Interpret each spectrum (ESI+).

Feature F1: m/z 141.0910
95.0857 / 100 C7H11+
123.0805 / 41
141.0911 / 28 C8H13O2+ precursor
97.0649 / 21 C6H9O+
81.0702 / 19 C6H9+
67.0547 / 16 C5H7+
85.0286 / 6 C4H5O2+
113.9638 / 6
71.0496 / 5 C4H7O+
123.1167 / 5
93.0700 / 5 C7H9+
59.0497 / 4 C3H7O+
96.0889 / 4
55.0548 / 4 C4H7+
57.0705 / 4 C4H9+
99.0441 / 4 C5H7O2+
99.0805 / 4 C6H11O+
Best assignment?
Composition C8H13O2+; not identified further. tR 2.9 min.

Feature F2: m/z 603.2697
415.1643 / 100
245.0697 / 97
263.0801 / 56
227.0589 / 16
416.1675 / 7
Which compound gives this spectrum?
Unknown. tR 2.8 min.

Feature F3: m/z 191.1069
191.1068 / 100 C12H15O2+ precursor
133.1012 / 90
145.1013 / 82 C11H13+
173.0964 / 69 C12H13O+
131.0856 / 55 C10H11+
163.1120 / 51 C11H15O+
173.1326 / 44
149.0963 / 41
109.0649 / 37 C7H9O+
107.0493 / 37 C7H7O+
105.0701 / 36 C8H9+
105.9630 / 30
107.0856 / 28 C8H11+
119.0858 / 25 C9H11+
121.1013 / 24
147.1170 / 21 C11H15+
73.0651 / 20 C4H9O+
91.0543 / 20 C7H7+
Annotation?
Composition C12H15O2+; not identified further. tR 2.8 min.

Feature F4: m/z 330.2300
167.1069 / 100 C10H15O2+
125.0962 / 89
99.0441 / 84 C5H7O2+
267.1588 / 83 C15H23O4+
127.0754 / 80 C7H11O2+
149.0963 / 70
160.1333 / 62 C8H18NO2+
123.0805 / 60
137.0962 / 56 C9H13O+
295.1899 / 56 C17H27O4+
183.1019 / 51 C10H15O3+
293.1745 / 51
95.0856 / 50 C7H11+
141.0910 / 50 C8H13O2+
277.1796 / 50 C17H25O3+
107.0856 / 48 C8H11+
143.1180 / 45
109.0649 / 44 C7H9O+
Identity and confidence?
Composition C17H32NO5+; not identified further. tR 2.8 min.

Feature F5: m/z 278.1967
183.1381 / 100 C11H19O2+
243.1592 / 40 C13H23O4+
71.0495 / 39 C4H7O+
165.1275 / 30 C11H17O+
73.0651 / 29 C4H9O+
99.0805 / 26 C6H11O+
93.0700 / 22 C7H9+
97.0649 / 18 C6H9O+
81.0701 / 15 C6H9+
95.0856 / 14 C7H11+
107.0857 / 14 C8H11+
143.1067 / 13 C8H15O2+
147.1170 / 13 C11H15+
125.0961 / 13
137.1325 / 12 C10H17+
85.0650 / 11 C5H9O+
109.0649 / 11 C7H9O+
105.0700 / 10 C8H9+
Annotation?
Ion C13H28NO5+, likely [M+NH4]+ of C13H24O5; structure open. tR 2.7 min.

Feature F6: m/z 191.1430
133.1012 / 100
173.1325 / 38 C13H17+
131.0856 / 32 C10H11+
191.1431 / 30 C13H19O+ precursor
119.0856 / 29 C9H11+
105.0700 / 23 C8H9+
107.0856 / 19 C8H11+
149.1326 / 17 C11H17+
149.0962 / 16
145.1013 / 15 C11H13+
105.9631 / 14
159.0673 / 13
73.0651 / 11 C4H9O+
109.1012 / 10 C8H13+
121.1012 / 9
101.0598 / 8
135.0804 / 8
163.0754 / 7
Identity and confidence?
Composition C13H19O+; not identified further. tR 2.7 min.

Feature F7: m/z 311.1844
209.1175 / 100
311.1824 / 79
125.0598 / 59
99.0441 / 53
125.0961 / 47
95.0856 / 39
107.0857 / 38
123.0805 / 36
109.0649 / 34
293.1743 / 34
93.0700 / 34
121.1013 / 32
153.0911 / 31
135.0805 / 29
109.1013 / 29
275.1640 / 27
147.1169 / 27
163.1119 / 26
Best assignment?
Unknown. tR 2.8 min.

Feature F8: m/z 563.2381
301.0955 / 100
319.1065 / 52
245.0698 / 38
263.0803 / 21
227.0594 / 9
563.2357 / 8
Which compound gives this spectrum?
No confident match or formula. tR 2.6 min.

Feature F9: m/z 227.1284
121.1012 / 100
163.1119 / 58 C11H15O+
95.0856 / 57 C7H11+
191.1069 / 48 C12H15O2+
93.0700 / 46 C7H9+
99.0441 / 45 C5H7O2+
109.1013 / 41 C8H13+
123.0805 / 37
135.1168 / 36 C10H15+
107.0856 / 34 C8H11+
145.1013 / 34 C11H13+
81.0701 / 32 C6H9+
139.1118 / 31 C9H15O+
79.0545 / 29 C6H7+
125.0962 / 25
209.1537 / 24
151.1119 / 24 C10H15O+
227.1277 / 23 C12H19O4+ precursor
Best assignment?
Composition C12H19O4+; not identified further. tR 2.9 min.

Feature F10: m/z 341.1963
169.0498 / 100 C8H9O4+
111.0805 / 79 C7H11O+
170.0576 / 76 C8H10O4+•
99.0442 / 49 C5H7O2+
341.1944 / 40 C18H29O6+ precursor
123.0805 / 33
109.0649 / 31 C7H9O+
95.0493 / 30 C6H7O+
125.0962 / 30
305.1746 / 26 C18H25O4+
107.0857 / 26 C8H11+
323.1848 / 24 C18H27O5+
71.0495 / 23 C4H7O+
135.0804 / 23
95.0857 / 22 C7H11+
97.0650 / 22 C6H9O+
93.0699 / 21 C7H9+
153.0909 / 21 C9H13O2+
Identity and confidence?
Ion C18H29O6+, likely [M+H]+ of C18H28O6; structure open. tR 2.8 min.

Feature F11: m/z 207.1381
207.1382 / 100 C13H19O2+ precursor
149.0963 / 45
84.9599 / 17
189.1275 / 15 C13H17O+
147.1169 / 10 C11H15+
107.0856 / 10 C8H11+
119.0856 / 9 C9H11+
165.1275 / 7 C11H17O+
143.9969 / 7
161.0964 / 6 C11H13O+
109.0649 / 6 C7H9O+
121.0650 / 5 C8H9O+
123.0806 / 5
147.0807 / 5 C10H11O+
137.0963 / 5 C9H13O+
93.0700 / 5 C7H9+
121.1013 / 4
189.0914 / 4
Identity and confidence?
Composition C13H19O2+; not identified further. tR 2.7 min.

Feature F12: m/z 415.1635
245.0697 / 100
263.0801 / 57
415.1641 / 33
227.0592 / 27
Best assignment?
Unassigned. tR 2.8 min.

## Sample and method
Source: Homo sapiens
Acquired on: Q Exactive
Preparation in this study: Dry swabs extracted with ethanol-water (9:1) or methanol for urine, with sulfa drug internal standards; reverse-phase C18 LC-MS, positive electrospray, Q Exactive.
Method: C18 positive ESI, Q Exactive
Material: vagina
Clinical group: healthy
Extract: ethanol-water (9:1)
Project: Amerindians UrbanizationGradient
